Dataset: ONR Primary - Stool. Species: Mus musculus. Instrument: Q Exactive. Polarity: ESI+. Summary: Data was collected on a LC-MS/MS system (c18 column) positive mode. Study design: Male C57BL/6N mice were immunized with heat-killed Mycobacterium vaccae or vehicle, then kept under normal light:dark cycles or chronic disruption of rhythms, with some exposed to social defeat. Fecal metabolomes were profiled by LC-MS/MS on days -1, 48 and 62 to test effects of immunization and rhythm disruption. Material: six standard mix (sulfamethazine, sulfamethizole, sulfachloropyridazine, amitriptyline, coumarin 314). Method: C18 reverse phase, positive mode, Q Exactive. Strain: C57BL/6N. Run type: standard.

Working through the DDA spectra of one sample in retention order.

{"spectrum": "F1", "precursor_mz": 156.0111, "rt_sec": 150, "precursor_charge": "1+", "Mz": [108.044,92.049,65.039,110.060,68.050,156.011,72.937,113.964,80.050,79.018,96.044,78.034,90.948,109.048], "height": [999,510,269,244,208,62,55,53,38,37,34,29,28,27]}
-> Fragment formulas: 108.044 C6H6NO+, 92.049 C6H6N+, 65.039 C5H5+. Composition C6H6NO2S+; not identified further.

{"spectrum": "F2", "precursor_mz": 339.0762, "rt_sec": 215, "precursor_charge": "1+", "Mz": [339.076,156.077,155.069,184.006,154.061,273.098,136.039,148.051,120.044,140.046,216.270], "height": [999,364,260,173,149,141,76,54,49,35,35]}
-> C13H15N4O5S+; most likely C13H14N4O5S as [M+H]+. No structure assigned.
Chance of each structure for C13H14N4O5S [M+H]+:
  COc1cc(NS(=O)(=O)c2ccc(NC=O)cc2)nc(OC)n1: 0.49
  COc1cc(OC)nc(NS(=O)(=O)c2ccc(NC=O)cc2)n1 (in silico): 0.06
  none of these: 0.45

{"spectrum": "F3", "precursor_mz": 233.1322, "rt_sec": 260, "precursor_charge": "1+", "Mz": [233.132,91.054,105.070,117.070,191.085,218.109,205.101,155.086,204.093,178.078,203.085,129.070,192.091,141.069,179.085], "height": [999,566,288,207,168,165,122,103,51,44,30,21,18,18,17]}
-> Fragments: 191.085 C15H11+, 117.070 C9H9+, 105.070 C8H9+, 91.054 C7H7+. Composition C18H17+; not identified further.

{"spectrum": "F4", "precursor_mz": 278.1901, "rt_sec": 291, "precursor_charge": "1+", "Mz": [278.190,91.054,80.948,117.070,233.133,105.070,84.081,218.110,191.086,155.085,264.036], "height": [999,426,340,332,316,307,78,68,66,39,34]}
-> Main product ions: 233.133 C18H17+, 117.070 C9H9+, 105.070 C8H9+, 91.054 C7H7+. Composition C20H24N+; not identified further.

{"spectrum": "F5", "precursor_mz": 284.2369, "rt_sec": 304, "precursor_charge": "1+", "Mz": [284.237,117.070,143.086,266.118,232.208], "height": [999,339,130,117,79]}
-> Peaks explained: 143.086 C11H11+, 117.070 C9H9+. Composition C20H30N+; not identified further.

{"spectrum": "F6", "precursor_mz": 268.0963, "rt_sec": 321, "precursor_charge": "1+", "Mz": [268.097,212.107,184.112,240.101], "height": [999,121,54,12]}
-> Peaks explained: 240.101 C15H14NO2+, 212.107 C14H14NO+, 184.112 C13H14N+. Composition C16H14NO3+; not identified further. Likely class: Coumarins and derivatives.
Chance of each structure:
  Coumarin 343, O=C(O)c1cc2cc3c4c(c2oc1=O)CCCN4CCC3 as [M+H-H2O]+: 0.30
  Cc1cc(=O)oc2c1c(=O)n1c3c(cccc23)CCC1 as [M+H]+: 0.04
  none of these: 0.66
